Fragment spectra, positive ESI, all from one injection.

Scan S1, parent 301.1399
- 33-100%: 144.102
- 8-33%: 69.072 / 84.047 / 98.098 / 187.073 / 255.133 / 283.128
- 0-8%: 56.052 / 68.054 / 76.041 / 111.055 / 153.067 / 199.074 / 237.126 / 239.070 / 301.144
C13H21N2O6+; most likely C13H20N2O6 as [M+H]+. No structure assigned. Likely class: Carboxylic acids and derivatives. Confidence 0.95. Eluted at 496 s.
Peak assignments: 98.098: C6H12N+ | 111.055: C5H7N2O+ | 144.102: C7H14NO2+ | 187.073: C7H11N2O4+ | 255.133: C12H19N2O4+ | 283.128: C13H19N2O5+

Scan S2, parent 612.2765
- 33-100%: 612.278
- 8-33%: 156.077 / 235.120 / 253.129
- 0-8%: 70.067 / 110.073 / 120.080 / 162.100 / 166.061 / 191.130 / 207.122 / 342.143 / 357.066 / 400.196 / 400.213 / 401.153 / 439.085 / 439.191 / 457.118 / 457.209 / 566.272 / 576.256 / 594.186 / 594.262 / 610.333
C29H38N7O8+; most likely C29H37N7O8 as [M+H]+. No structure assigned. Confidence 0.97. Eluted at 496 s.
Peak assignments: 120.080: C8H10N+ | 156.077: C6H10N3O2+ | 166.061: C7H8N3O2+ | 207.122: C9H19O5+ | 439.191: C18H27N6O7+ | 566.272: C28H36N7O6+ | 576.256: C29H34N7O6+ | 612.278: precursor

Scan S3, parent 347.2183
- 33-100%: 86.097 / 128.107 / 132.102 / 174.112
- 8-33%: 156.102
The ion is C16H31N2O6+. Likely class: Carboxylic acids and derivatives. Confidence 1.00. Eluted at 498 s.
Peak assignments: 86.097: C5H12N+ | 128.107: C7H14NO+ | 132.102: C6H14NO2+ | 156.102: C8H14NO2+ | 174.112: C8H16NO3+

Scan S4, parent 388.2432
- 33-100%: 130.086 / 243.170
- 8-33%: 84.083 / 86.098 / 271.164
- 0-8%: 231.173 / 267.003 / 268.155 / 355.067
C18H34N3O6+; most likely C18H33N3O6 as [M+H]+. No structure assigned. Confidence 0.92. Eluted at 501 s.
Peak assignments: 130.086: C6H12NO2+ | 231.173: C16H23O+ | 243.170: C12H23N2O3+ | 271.164: C13H23N2O4+

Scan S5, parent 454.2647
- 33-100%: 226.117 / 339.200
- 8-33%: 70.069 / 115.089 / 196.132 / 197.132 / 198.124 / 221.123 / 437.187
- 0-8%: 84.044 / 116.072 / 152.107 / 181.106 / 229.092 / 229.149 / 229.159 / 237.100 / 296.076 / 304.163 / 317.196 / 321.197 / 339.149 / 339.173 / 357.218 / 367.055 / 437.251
C21H36N5O6+; most likely C21H35N5O6 as [M+H]+. No structure assigned. Likely class: Polypeptides. Confidence 0.96. Eluted at 505 s.
Peak assignments: 84.044: C4H6NO+ | 197.132: C15H17+ | 198.124: C9H16N3O2+ | 229.092: C8H13N4O4+ | 304.163: C11H22N5O5+
Possible structures for C21H35N5O6 [M+H]+ (probability): CCC(C)C(NC(=O)C(CCC(N)=O)NC(=O)C1CCCN1)C(=O)N1CCCC1C(=O)O (in silico): 0.06 | CC(C)CC(NC(=O)C(CCC(N)=O)NC(=O)C1CCCN1)C(=O)N1CCCC1C(=O)O (in silico): 0.06 | none of these: 0.88

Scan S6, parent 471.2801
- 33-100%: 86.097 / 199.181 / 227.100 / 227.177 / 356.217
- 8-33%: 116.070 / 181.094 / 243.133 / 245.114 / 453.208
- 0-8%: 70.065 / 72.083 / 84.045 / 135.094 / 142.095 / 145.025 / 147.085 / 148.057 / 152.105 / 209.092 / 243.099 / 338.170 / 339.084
C22H39N4O7+; most likely C22H38N4O7 as [M+H]+. No structure assigned. Confidence 0.97. Eluted at 505 s.
Peak assignments: 70.065: C4H8N+ | 84.045: C4H6NO+ | 86.097: C5H12N+ | 145.025: C4H5N2O4+ | 181.094: C4H13N4O4+ | 199.181: C11H23N2O+ | 209.092: C10H13N2O3+ | 227.177: C12H23N2O2+ | 243.099: C10H15N2O5+ | 243.133: C11H19N2O4+ | 245.114: C10H17N2O5+ | 338.170: C16H24N3O5+ | 356.217: C17H30N3O5+

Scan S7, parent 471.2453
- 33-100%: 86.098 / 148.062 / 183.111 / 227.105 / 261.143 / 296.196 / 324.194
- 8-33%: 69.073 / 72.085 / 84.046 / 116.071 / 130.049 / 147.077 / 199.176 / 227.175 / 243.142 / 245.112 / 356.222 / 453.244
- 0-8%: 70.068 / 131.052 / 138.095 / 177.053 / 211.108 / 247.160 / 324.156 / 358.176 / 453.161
The ion is C21H35N4O8+. Likely class: Polypeptides. Confidence 0.97. Eluted at 511 s.
Peak assignments: 86.098: C5H12N+ | 116.071: C5H10NO2+ | 130.049: C5H8NO3+ | 147.077: C5H11N2O3+ | 148.062: C5H10NO4+ | 211.108: C10H15N2O3+ | 227.175: C12H23N2O2+ | 245.112: C10H17N2O5+ | 261.143: C11H21N2O5+ | 296.196: C15H26N3O3+ | 324.156: C15H22N3O5+ | 358.176: C19H24N3O4+

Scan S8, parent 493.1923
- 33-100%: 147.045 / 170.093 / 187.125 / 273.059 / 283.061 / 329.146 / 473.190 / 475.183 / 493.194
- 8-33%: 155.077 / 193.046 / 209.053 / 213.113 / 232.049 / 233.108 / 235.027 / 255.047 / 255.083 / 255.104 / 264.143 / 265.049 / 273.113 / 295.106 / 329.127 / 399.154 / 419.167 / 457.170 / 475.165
Level 4: C21H23F3N8O3 | [M+H]+. Eluted at 517 s.
Peak assignments: 187.125: C9H16FN2O+ | 213.113: C12H13N4+ | 264.143: C10H17F3N5+ | 273.113: C17H13N4+ | 399.154: C20H18F3N6+ | 457.170: C21H20F3N8O+ | 473.190: C21H23F2N8O3+ | 475.183: C21H22F3N8O2+ | 493.194: precursor

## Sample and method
Source given for the study: vinegar
MS platform: Agilent 5977B,  TripleTOF5600
Material: commercial vinegar
Study: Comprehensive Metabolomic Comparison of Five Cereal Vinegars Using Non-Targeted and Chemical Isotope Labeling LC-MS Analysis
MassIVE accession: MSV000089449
